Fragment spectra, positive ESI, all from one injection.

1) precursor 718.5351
95.0856; I=6 <C7H11+>
184.0736; I=45 <C5H15NO4P+>
239.2361; I=7 <C16H31O+>
263.2366; I=5 <C18H31O+>
306.2770; I=4 <C20H36NO+>
337.2747; I=4 <C21H37O3+>
339.2894; I=6 <C21H39O3+>
575.5021; I=100 <C37H67O4+>
576.5055; I=40
577.5154; I=55
578.5216; I=24
579.5235; I=5
Assignment: The ion is C39H77NO8P+. Class: Glycerophospholipids. Observed at 9.6 min.

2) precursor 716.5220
95.0851; I=4 <C7H11+>
109.1015; I=4 <C8H13+>
184.0734; I=33 <C5H15NO4P+>
239.2380; I=7 <C16H31O+>
263.2377; I=6 <C18H31O+>
282.2780; I=5 <C18H36NO+>
306.2800; I=4 <C20H36NO+>
337.2738; I=7 <C21H37O3+>
339.2907; I=5 <C21H39O3+>
575.5021; I=100 <C37H67O4+>
576.5061; I=48
577.5154; I=42
578.5209; I=12
Assignment: The ion is C39H75NO8P+. Class: Glycerophospholipids. Observed at 9.6 min.

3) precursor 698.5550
184.0718; I=16
236.2363; I=5 <C16H30N+>
252.2696; I=26 <C17H34N+>
253.2709; I=7
264.2687; I=100 <C18H34N+>
265.2731; I=27
282.2789; I=11 <C18H36NO+>
285.0108; I=4
299.0618; I=6
311.2951; I=4 <C20H39O2+>
339.2885; I=9 <C21H39O3+>
355.0717; I=11
359.0274; I=5
371.0977; I=4
429.0889; I=6
518.4915; I=25 <C34H64NO2+>
519.4932; I=10
520.5098; I=7 <C34H66NO2+>
536.5003; I=7 <C34H66NO3+>
599.5012; I=6 <C39H67O4+>
603.5296; I=6 <C39H71O4+>
698.5578; I=9 <C40H76NO8+ (precursor)>
Assignment: Level 3: HexCer 18:1;O2/16:1 | C40H75NO8 | [M+H]+. Observed at 9.6 min.

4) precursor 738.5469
120.9666; I=14
124.9997; I=3 <C2H6O4P+>
164.0085; I=25
184.0737; I=75 <C5H15NO4P+>
185.0781; I=8
282.2796; I=5 <C18H36NO+>
575.5043; I=9 <C37H67O4+>
576.5063; I=5
597.4834; I=15
598.4907; I=4
599.5006; I=4
601.5167; I=5
602.5231; I=3 <C35H73NO4P+>
603.5359; I=6 <C39H71O4+>
695.4620; I=10
696.4714; I=4
735.5753; I=5
738.5479; I=100 <C42H77NO7P+ (precursor)>
Assignment: [M+H]+ of PC O-34:5, C42H76NO7P (rule-based lipid annotation). Observed at 9.7 min.

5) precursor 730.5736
184.0737; I=100 <C5H15NO4P+>
185.0772; I=4
307.3001; I=5 <C21H39O+>
337.2737; I=25 <C21H37O3+>
338.2778; I=6
339.2892; I=23 <C21H39O3+>
340.2927; I=5
392.2930; I=8
Assignment: The ion is C41H81NO7P+. Class: Glycerophospholipids. Observed at 9.7 min.

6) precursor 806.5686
146.9821; I=18
184.0735; I=100 <C5H15NO4P+>
185.0781; I=8
207.9990; I=5 <C5H7NO6P+>
603.5383; I=5 <C39H71O4+>
623.5041; I=4
625.5143; I=15
626.5167; I=6
749.5060; I=12 <C43H74O8P+>
750.5152; I=6 <C42H73NO8P+>
806.5670; I=15
Assignment: Ion C46H81NO8P+, likely [M+H]+ of C46H80NO8P; structure open. Class: Glycerophospholipids. Observed at 9.7 min.

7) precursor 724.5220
91.0535; I=6 <C7H7+>
95.0865; I=5 <C7H11+>
107.0858; I=11 <C8H11+>
119.0869; I=4 <C9H11+>
120.9660; I=4
121.1000; I=6 <C9H13+>
129.0561; I=7 <C6H9O3+>
131.0850; I=7 <C10H11+>
133.1010; I=5 <C10H13+>
135.1152; I=5
147.1179; I=5 <C11H15+>
164.0094; I=6 <C4H7NO4P+>
171.1158; I=5 <C13H15+>
184.0742; I=17
203.1796; I=16 <C15H23+>
266.2838; I=9 <C18H36N+>
269.2290; I=5 <C20H29+>
279.2683; I=14 <C19H35O+>
294.3121; I=6
307.2992; I=8 <C21H39O+>
337.2735; I=66 <C21H37O3+>
338.2750; I=11
339.2908; I=11 <C21H39O3+>
361.2724; I=100 <C23H37O3+>
362.2777; I=26
364.2601; I=24 <C18H39NO4P+>
365.2628; I=12
392.2933; I=12
544.5045; I=7
563.5354; I=5
583.5145; I=6 <C39H67O3+>
587.5370; I=10
668.4943; I=9
683.4938; I=8
684.4913; I=6 <C38H71NO7P+>
724.5225; I=6 <C41H75NO7P+ (precursor)>
Assignment: The ion is C41H75NO7P+. Class: Glycerophospholipids. Observed at 9.7 min.

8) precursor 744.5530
109.1006; I=4 <C8H13+>
121.1021; I=5 <C9H13+>
164.0087; I=8
184.0736; I=100 <C5H15NO4P+>
185.0755; I=6
262.2543; I=17 <C18H32N+>
263.2538; I=5
265.2532; I=10 <C18H33O+>
308.2939; I=7 <C20H38NO+>
310.3111; I=9 <C20H40NO+>
339.2888; I=13 <C21H39O3+>
544.5098; I=6 <C36H66NO2+>
601.5192; I=66 <C39H69O4+>
602.5209; I=30
603.5319; I=52 <C39H71O4+>
604.5354; I=23
605.4915; I=5 <C34H70O6P+>
605.5338; I=4
703.4684; I=7
Assignment: Formula only (level 4): ion C41H79NO8P+; adduct uncertain. Observed at 9.7 min.

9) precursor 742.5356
120.9663; I=5
135.1175; I=9 <C10H15+>
164.0091; I=14
184.0737; I=100 <C5H15NO4P+>
185.0765; I=5
195.0037; I=4 <C5H8O6P+>
265.2538; I=11 <C18H33O+>
282.2792; I=5 <C18H36NO+>
308.2962; I=9 <C20H38NO+>
310.3091; I=6 <C20H40NO+>
339.2883; I=9 <C21H39O3+>
601.5177; I=93 <C39H69O4+>
602.5209; I=43
603.5317; I=62
604.5356; I=22
703.4639; I=12
704.4666; I=4
Assignment: The ion is C41H77NO8P+. Class: Glycerophospholipids. Observed at 9.7 min.

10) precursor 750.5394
81.0702; I=6 <C6H9+>
95.0871; I=12 <C7H11+>
107.0863; I=10 <C8H11+>
109.1023; I=7 <C8H13+>
119.0859; I=10 <C9H11+>
121.1026; I=10 <C9H13+>
129.0532; I=8 <C6H9O3+>
131.0872; I=7 <C10H11+>
135.1172; I=8 <C10H15+>
149.1324; I=10 <C11H17+>
164.0074; I=11
184.0739; I=40 <C5H15NO4P+>
203.1781; I=10 <C15H23+>
269.2278; I=7 <C20H29+>
292.3016; I=7 <C20H38N+>
307.3032; I=8 <C21H39O+>
310.3103; I=11 <C20H40NO+>
339.2917; I=12 <C21H39O3+>
361.2735; I=100 <C23H37O3+>
362.2759; I=30
387.2882; I=20 <C25H39O3+>
388.2916; I=6
390.2729; I=26
391.3187; I=6 <C25H43O3+>
570.5161; I=9
577.5207; I=10 <C37H69O4+>
609.5257; I=13 <C41H69O3+>
610.5349; I=7 <C37H73NO3P+>
627.5337; I=8
694.5070; I=9
707.5085; I=7 <C41H72O7P+>
709.5173; I=9 <C41H74O7P+>
747.5033; I=7
748.4910; I=7
748.5363; I=7
750.5462; I=14 <C43H77NO7P+ (precursor)>
Assignment: The ion is C43H77NO7P+. Observed at 10.1 min.

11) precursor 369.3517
71.0856; I=9 <C5H11+>
81.0708; I=20 <C6H9+>
83.0846; I=16 <C6H11+>
91.0543; I=12 <C7H7+>
93.0713; I=21 <C7H9+>
95.0855; I=35 <C7H11+>
96.0890; I=7
97.1030; I=10
105.0695; I=29 <C8H9+>
107.0853; I=18 <C8H11+>
109.1024; I=48 <C8H13+>
119.0867; I=33 <C9H11+>
120.0895; I=8
121.1013; I=37 <C9H13+>
123.1168; I=23 <C9H15+>
133.1011; I=44 <C10H13+>
135.1184; I=31 <C10H15+>
147.1162; I=100 <C11H15+>
148.1209; I=16
149.1314; I=30 <C11H17+>
159.1185; I=14 <C12H15+>
161.1325; I=74 <C12H17+>
162.1370; I=13
173.1338; I=6 <C13H17+>
175.1492; I=26 <C13H19+>
187.1479; I=15 <C14H19+>
189.1619; I=9
201.1643; I=16 <C15H21+>
203.1796; I=13 <C15H23+>
215.1786; I=13 <C16H23+>
217.1972; I=8 <C16H25+>
245.2226; I=8
247.2394; I=7
259.2458; I=8
367.2121; I=6
369.3506; I=32 <C27H45+ (precursor)>
Assignment: The ion is C27H45+. Class: Steroids and steroid derivatives. Observed at 10.5 min.

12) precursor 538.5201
252.2693; I=12 <C17H34N+>
264.2690; I=100 <C18H34N+>
265.2722; I=22
282.2793; I=16 <C18H36NO+>
Assignment: Lipid: Cer 18:1;O2/16:0 (C34H67NO3, [M+H]+). Observed at 10.7 min.

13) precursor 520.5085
252.2689; I=13 <C17H34N+>
264.2693; I=100 <C18H34N+>
265.2728; I=20
282.2781; I=18 <C18H36NO+>
Assignment: Fragments are those of a ceramide. Mass fits Cer 18:1;O2/16:0, C34H67NO3, as [M+H-H2O]+. Observed at 10.7 min.

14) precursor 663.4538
383.1415; I=7 <C22H24O4P+>
439.2033; I=32 <C26H32O4P+>
440.2067; I=9
495.2661; I=100 <C30H40O4P+>
496.2697; I=35
497.2729; I=4
551.3276; I=61 <C34H48O4P+>
552.3305; I=25
553.3348; I=6
607.3903; I=37 <C38H56O4P+>
608.3940; I=15
663.4511; I=13 <C42H64O4P+ (precursor)>
Assignment: [M+H]+ of Tris(2,4-di-tert-butylphenyl)phosphate (C42H63O4P); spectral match. c1cc(C(C)(C)C)cc(C(C)(C)C)c1OP(=O)(Oc1ccc(C(C)(C)C)cc1C(C)(C)C)Oc1ccc(C(C)(C)C)cc1C(C)(C)C. Observed at 11.0 min.

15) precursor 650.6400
236.2378; I=8
252.2695; I=11 <C17H34N+>
264.2688; I=100 <C18H34N+>
265.2730; I=27
282.2812; I=20 <C18H36NO+>
630.6138; I=5
632.6378; I=7 <C42H82NO2+>
633.6377; I=4
Assignment: C42H83NO3, [M+H]+: Cer 18:1;O2/24:0 or an isomer (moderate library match). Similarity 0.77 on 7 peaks. Observed at 11.3 min.

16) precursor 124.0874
64.9277; I=6
83.0611; I=30 <C4H7N2+>
107.0615; I=15 <C6H7N2+>
109.0739; I=7
121.0871; I=5
122.0968; I=9
124.0865; I=100 <C6H10N3+ (precursor)>
Assignment: The ion is C6H10N3+. Class: Diazines. Observed at 12.2 min.

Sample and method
Organism: Homo sapiens
Instrument: maXis
Study design: Saliva from ten healthy volunteers was collected at nine time points over a day, with some time points taken before and after tooth brushing. The study profiles saliva metabolite variation over time and with brushing.
Sample metadata: material: saliva; time: time point 7; extract: methanol
Data set: SEED - Saliva Metabolomics
Repository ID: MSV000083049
